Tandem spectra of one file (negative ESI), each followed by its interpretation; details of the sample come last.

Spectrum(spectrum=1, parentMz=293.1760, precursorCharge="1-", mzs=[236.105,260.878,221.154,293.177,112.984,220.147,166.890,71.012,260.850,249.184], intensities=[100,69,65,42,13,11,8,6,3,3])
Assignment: Likely formula C17H26O4 ([M-H]-, ion C17H25O4-). Observed at 1829 s. Collision energy 21.5.
Structure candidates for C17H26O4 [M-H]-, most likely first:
0.36 CC(C)(C)C1=CC(O)(CCC(=O)O)C=C(C(C)(C)C)C1=O
0.04 CCOC(=O)C1=CC(O)(C(C)(C)C)C(=O)C(C(C)(C)C)=C1
0.04 (3,5-ditert-butyl-4-hydroxyphenyl) 3-hydroxypropanoate, CC(C)(C)c1cc(OC(=O)CCO)cc(C(C)(C)C)c1O
0.56 none of these

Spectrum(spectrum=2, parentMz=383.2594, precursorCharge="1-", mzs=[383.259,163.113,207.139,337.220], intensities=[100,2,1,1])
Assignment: Main product ions: 207.139 C13H19O2-, 163.113 C11H15O-. Likely formula C25H36O3 ([M-H]-, ion C25H35O3-). Likely class: Benzene and substituted derivatives. Observed at 1670 s. Collision energy 21.5.

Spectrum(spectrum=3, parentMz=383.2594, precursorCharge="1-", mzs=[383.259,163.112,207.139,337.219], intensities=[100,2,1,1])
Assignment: Fragments: 207.139 C13H19O2-, 163.112 C11H15O-. Likely formula C25H36O3 ([M-H]-, ion C25H35O3-). Likely class: Benzene and substituted derivatives. Observed at 1692 s. Collision energy 21.5.

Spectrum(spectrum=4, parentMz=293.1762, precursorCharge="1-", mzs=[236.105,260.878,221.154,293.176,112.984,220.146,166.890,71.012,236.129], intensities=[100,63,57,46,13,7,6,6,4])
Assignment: Likely formula C17H26O4 ([M-H]-, ion C17H25O4-). Observed at 1863 s. Collision energy 21.5.
Structure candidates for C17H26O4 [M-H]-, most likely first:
0.36 CC(C)(C)C1=CC(O)(CCC(=O)O)C=C(C(C)(C)C)C1=O
0.04 CCOC(=O)C1=CC(O)(C(C)(C)C)C(=O)C(C(C)(C)C)=C1
0.04 (3,5-ditert-butyl-4-hydroxyphenyl) 3-hydroxypropanoate, CC(C)(C)c1cc(OC(=O)CCO)cc(C(C)(C)C)c1O
0.56 none of these

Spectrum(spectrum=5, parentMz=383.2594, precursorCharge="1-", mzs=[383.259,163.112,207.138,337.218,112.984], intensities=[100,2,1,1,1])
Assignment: Assigned ions: 337.218 C23H29O2-, 207.138 C13H19O2-, 163.112 C11H15O-. Likely formula C25H36O3 ([M-H]-, ion C25H35O3-). Likely class: Benzene and substituted derivatives. Observed at 1874 s. Collision energy 21.5.
Structure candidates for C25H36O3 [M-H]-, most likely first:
0.06 CCOCc1cc(Cc2cc(C)cc(C(C)(C)C)c2O)c(O)c(C(C)(C)C)c1 (in silico)
0.05 CCOCc1cc(C(C)(C)C)cc(Cc2cc(C(C)(C)C)cc(C)c2O)c1O (in silico)
0.04 CCOC(c1cc(C)cc(C(C)(C)C)c1O)c1cc(C)cc(C(C)(C)C)c1O
0.85 none of these

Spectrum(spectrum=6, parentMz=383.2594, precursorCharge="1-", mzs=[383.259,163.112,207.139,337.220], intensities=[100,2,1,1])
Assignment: Peaks explained: 207.139 C13H19O2-, 163.112 C11H15O-. Likely formula C25H36O3 ([M-H]-, ion C25H35O3-). Observed at 1704 s. Collision energy 21.5.

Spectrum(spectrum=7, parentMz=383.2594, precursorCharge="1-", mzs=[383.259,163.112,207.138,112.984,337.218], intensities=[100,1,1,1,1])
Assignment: Peaks explained: 337.218 C23H29O2-, 207.138 C13H19O2-, 163.112 C11H15O-. Likely formula C25H36O3 ([M-H]-, ion C25H35O3-). Likely class: Benzene and substituted derivatives. Observed at 1942 s. Collision energy 21.5.
Structure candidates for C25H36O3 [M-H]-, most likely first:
0.06 CCOCc1cc(Cc2cc(C)cc(C(C)(C)C)c2O)c(O)c(C(C)(C)C)c1 (in silico)
0.05 CCOCc1cc(C(C)(C)C)cc(Cc2cc(C(C)(C)C)cc(C)c2O)c1O (in silico)
0.04 CCOC(c1cc(C)cc(C(C)(C)C)c1O)c1cc(C)cc(C(C)(C)C)c1O
0.85 none of these

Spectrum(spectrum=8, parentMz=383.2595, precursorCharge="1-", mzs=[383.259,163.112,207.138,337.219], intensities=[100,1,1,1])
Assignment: Peaks explained: 207.138 C13H19O2-, 163.112 C11H15O-. Likely formula C25H36O3 ([M-H]-, ion C25H35O3-). Likely class: Benzene and substituted derivatives. Observed at 1885 s. Collision energy 21.5.

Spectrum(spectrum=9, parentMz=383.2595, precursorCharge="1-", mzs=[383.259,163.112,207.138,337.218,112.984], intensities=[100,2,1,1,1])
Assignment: Peaks explained: 337.218 C23H29O2-, 207.138 C13H19O2-, 163.112 C11H15O-. Likely formula C25H36O3 ([M-H]-, ion C25H35O3-). Observed at 2010 s. Collision energy 21.5.
Structure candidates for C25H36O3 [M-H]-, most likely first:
0.06 CCOCc1cc(Cc2cc(C)cc(C(C)(C)C)c2O)c(O)c(C(C)(C)C)c1 (in silico)
0.05 CCOCc1cc(C(C)(C)C)cc(Cc2cc(C(C)(C)C)cc(C)c2O)c1O (in silico)
0.04 CCOC(c1cc(C)cc(C(C)(C)C)c1O)c1cc(C)cc(C(C)(C)C)c1O
0.85 none of these

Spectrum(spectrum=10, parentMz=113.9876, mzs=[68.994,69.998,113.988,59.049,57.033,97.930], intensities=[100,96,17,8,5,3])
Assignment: Not annotated. Observed at 2032 s. Collision energy 21.5.

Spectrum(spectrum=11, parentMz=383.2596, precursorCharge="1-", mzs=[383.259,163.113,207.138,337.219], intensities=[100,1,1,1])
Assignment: Assigned ions: 207.138 C13H19O2-, 163.113 C11H15O-. Likely formula C25H36O3 ([M-H]-, ion C25H35O3-). Likely class: Benzene and substituted derivatives. Observed at 1999 s. Collision energy 21.5.

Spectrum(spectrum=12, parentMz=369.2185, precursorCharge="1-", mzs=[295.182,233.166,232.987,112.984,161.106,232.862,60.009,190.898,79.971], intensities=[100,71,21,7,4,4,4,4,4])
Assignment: Tentative composition C22H29N2O3-. This ion alone may not settle the call. Observed at 1978 s. Collision energy 21.5.

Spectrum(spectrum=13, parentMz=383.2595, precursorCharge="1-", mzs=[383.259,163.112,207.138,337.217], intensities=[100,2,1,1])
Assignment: Assigned ions: 337.217 C23H29O2-, 207.138 C13H19O2-, 163.112 C11H15O-. Likely formula C25H36O3 ([M-H]-, ion C25H35O3-). Likely class: Benzene and substituted derivatives. Observed at 1829 s. Collision energy 21.5.

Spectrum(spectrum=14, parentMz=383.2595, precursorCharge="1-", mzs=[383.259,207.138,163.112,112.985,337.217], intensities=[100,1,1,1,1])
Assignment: Fragment formulas: 337.217 C23H29O2-, 207.138 C13H19O2-, 163.112 C11H15O-. Likely formula C25H36O3 ([M-H]-, ion C25H35O3-). Likely class: Benzene and substituted derivatives. Observed at 1953 s. Collision energy 21.5.
Structure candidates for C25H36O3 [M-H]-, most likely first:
0.06 CCOCc1cc(Cc2cc(C)cc(C(C)(C)C)c2O)c(O)c(C(C)(C)C)c1 (in silico)
0.05 CCOCc1cc(C(C)(C)C)cc(Cc2cc(C(C)(C)C)cc(C)c2O)c1O (in silico)
0.04 CCOC(c1cc(C)cc(C(C)(C)C)c1O)c1cc(C)cc(C(C)(C)C)c1O
0.85 none of these

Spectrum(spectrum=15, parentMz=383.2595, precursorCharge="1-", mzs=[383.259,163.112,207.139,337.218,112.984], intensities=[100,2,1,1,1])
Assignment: Main product ions: 337.218 C23H29O2-, 207.139 C13H19O2-, 163.112 C11H15O-. Likely formula C25H36O3 ([M-H]-, ion C25H35O3-). Likely class: Benzene and substituted derivatives. Observed at 1965 s. Collision energy 21.5.
Structure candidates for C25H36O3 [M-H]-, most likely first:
0.06 CCOCc1cc(Cc2cc(C)cc(C(C)(C)C)c2O)c(O)c(C(C)(C)C)c1 (in silico)
0.05 CCOCc1cc(C(C)(C)C)cc(Cc2cc(C(C)(C)C)cc(C)c2O)c1O (in silico)
0.04 CCOC(c1cc(C)cc(C(C)(C)C)c1O)c1cc(C)cc(C(C)(C)C)c1O
0.85 none of these

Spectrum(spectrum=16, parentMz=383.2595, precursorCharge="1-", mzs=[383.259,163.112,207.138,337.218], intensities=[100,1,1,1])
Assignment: Peaks explained: 207.138 C13H19O2-, 163.112 C11H15O-. Likely formula C25H36O3 ([M-H]-, ion C25H35O3-). Observed at 1863 s. Collision energy 21.5.

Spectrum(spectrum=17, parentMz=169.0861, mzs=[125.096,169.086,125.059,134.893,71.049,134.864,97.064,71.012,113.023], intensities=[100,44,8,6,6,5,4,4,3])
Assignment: No annotation. Observed at 1819 s. Collision energy 21.5.

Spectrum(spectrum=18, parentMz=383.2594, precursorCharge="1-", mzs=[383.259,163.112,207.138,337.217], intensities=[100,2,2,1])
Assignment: Assigned ions: 337.217 C23H29O2-, 163.112 C11H15O-. Likely formula C25H36O3 ([M-H]-, ion C25H35O3-). Observed at 1715 s. Collision energy 21.5.

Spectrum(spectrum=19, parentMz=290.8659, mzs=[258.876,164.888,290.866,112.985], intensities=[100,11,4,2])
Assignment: Unknown. Observed at 1810 s. Collision energy 21.5.

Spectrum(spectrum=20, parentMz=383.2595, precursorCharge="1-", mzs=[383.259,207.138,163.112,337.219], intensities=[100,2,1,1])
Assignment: Fragment formulas: 207.138 C13H19O2-, 163.112 C11H15O-. Likely formula C25H36O3 ([M-H]-, ion C25H35O3-). Likely class: Benzene and substituted derivatives. Observed at 1749 s. Collision energy 21.5.

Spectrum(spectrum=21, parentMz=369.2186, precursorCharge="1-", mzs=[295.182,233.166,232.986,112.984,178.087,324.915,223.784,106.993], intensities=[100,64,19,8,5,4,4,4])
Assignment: Tentative composition C22H29N2O3-. This ion alone may not settle the call. Observed at 1989 s. Collision energy 21.5.

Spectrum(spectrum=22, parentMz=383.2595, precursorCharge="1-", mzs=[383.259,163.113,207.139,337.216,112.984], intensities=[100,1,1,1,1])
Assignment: Fragments: 337.216 C23H29O2-, 207.139 C13H19O2-, 163.113 C11H15O-. Likely formula C25H36O3 ([M-H]-, ion C25H35O3-). Likely class: Benzene and substituted derivatives. Observed at 2021 s. Collision energy 21.5.
Structure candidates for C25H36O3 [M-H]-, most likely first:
0.06 CCOCc1cc(Cc2cc(C)cc(C(C)(C)C)c2O)c(O)c(C(C)(C)C)c1 (in silico)
0.05 CCOCc1cc(C(C)(C)C)cc(Cc2cc(C(C)(C)C)cc(C)c2O)c1O (in silico)
0.04 CCOC(c1cc(C)cc(C(C)(C)C)c1O)c1cc(C)cc(C(C)(C)C)c1O
0.85 none of these

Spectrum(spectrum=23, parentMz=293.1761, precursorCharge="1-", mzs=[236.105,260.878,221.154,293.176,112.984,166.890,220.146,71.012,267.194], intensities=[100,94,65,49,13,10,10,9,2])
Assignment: Likely formula C17H26O4 ([M-H]-, ion C17H25O4-). Observed at 1806 s. Collision energy 21.5.
Structure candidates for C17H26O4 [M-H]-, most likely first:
0.36 CC(C)(C)C1=CC(O)(CCC(=O)O)C=C(C(C)(C)C)C1=O
0.04 CCOC(=O)C1=CC(O)(C(C)(C)C)C(=O)C(C(C)(C)C)=C1
0.04 (3,5-ditert-butyl-4-hydroxyphenyl) 3-hydroxypropanoate, CC(C)(C)c1cc(OC(=O)CCO)cc(C(C)(C)C)c1O
0.56 none of these

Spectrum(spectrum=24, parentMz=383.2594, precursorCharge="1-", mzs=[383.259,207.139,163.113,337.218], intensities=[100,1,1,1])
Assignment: Assigned ions: 337.218 C23H29O2-, 207.139 C13H19O2-, 163.113 C11H15O-. Likely formula C25H36O3 ([M-H]-, ion C25H35O3-). Observed at 1681 s. Collision energy 21.5.

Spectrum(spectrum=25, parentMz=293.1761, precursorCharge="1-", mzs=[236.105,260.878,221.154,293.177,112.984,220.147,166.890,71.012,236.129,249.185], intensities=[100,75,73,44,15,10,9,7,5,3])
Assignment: Likely formula C17H26O4 ([M-H]-, ion C17H25O4-). Observed at 1942 s. Collision energy 21.5.
Structure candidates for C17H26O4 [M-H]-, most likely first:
0.36 CC(C)(C)C1=CC(O)(CCC(=O)O)C=C(C(C)(C)C)C1=O
0.04 CCOC(=O)C1=CC(O)(C(C)(C)C)C(=O)C(C(C)(C)C)=C1
0.04 (3,5-ditert-butyl-4-hydroxyphenyl) 3-hydroxypropanoate, CC(C)(C)c1cc(OC(=O)CCO)cc(C(C)(C)C)c1O
0.56 none of these

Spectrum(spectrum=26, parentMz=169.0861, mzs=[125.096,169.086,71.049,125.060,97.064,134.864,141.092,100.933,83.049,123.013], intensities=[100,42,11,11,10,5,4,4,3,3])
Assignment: Unknown. Observed at 1683 s. Collision energy 21.5.

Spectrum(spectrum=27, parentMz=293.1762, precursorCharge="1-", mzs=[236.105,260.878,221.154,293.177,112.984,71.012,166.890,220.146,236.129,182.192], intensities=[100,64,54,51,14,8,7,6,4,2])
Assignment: Likely formula C17H26O4 ([M-H]-, ion C17H25O4-). Observed at 1965 s. Collision energy 21.5.
Structure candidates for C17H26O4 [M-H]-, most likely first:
0.36 CC(C)(C)C1=CC(O)(CCC(=O)O)C=C(C(C)(C)C)C1=O
0.04 CCOC(=O)C1=CC(O)(C(C)(C)C)C(=O)C(C(C)(C)C)=C1
0.04 (3,5-ditert-butyl-4-hydroxyphenyl) 3-hydroxypropanoate, CC(C)(C)c1cc(OC(=O)CCO)cc(C(C)(C)C)c1O
0.56 none of these

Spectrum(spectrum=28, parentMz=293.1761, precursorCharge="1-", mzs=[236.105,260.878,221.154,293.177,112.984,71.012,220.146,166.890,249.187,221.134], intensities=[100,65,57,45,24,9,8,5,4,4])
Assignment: Peaks explained: 221.154 C14H21O2-, 221.134 C17H17-. Likely formula C17H26O4 ([M-H]-, ion C17H25O4-). Observed at 1681 s. Collision energy 21.5.
Structure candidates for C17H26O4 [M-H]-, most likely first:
0.36 CC(C)(C)C1=CC(O)(CCC(=O)O)C=C(C(C)(C)C)C1=O
0.04 CCOC(=O)C1=CC(O)(C(C)(C)C)C(=O)C(C(C)(C)C)=C1
0.04 (3,5-ditert-butyl-4-hydroxyphenyl) 3-hydroxypropanoate, CC(C)(C)c1cc(OC(=O)CCO)cc(C(C)(C)C)c1O
0.56 none of these

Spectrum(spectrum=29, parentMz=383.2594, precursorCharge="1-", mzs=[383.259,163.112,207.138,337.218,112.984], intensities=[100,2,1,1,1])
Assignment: Fragments: 207.138 C13H19O2-, 163.112 C11H15O-. Likely formula C25H36O3 ([M-H]-, ion C25H35O3-). Likely class: Benzene and substituted derivatives. Observed at 1908 s. Collision energy 21.5.
Structure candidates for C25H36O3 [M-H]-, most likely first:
0.06 CCOCc1cc(Cc2cc(C)cc(C(C)(C)C)c2O)c(O)c(C(C)(C)C)c1 (in silico)
0.05 CCOCc1cc(C(C)(C)C)cc(Cc2cc(C(C)(C)C)cc(C)c2O)c1O (in silico)
0.04 CCOC(c1cc(C)cc(C(C)(C)C)c1O)c1cc(C)cc(C(C)(C)C)c1O
0.85 none of these

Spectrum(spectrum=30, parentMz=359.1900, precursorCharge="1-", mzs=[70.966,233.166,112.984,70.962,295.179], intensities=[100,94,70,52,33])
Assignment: Unassigned. Observed at 1977 s. Collision energy 21.5.

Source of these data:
Organism or sample type: Solanum lycopersicum
Instrument: Thermo Q Exactive Plus Orbitrap
Material: roots
Method: C30 reversed phase, negative mode
Strain: Moneymaker
Extract: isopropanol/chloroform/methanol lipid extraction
Treatment: hypoxia (48 h waterlogging)
Run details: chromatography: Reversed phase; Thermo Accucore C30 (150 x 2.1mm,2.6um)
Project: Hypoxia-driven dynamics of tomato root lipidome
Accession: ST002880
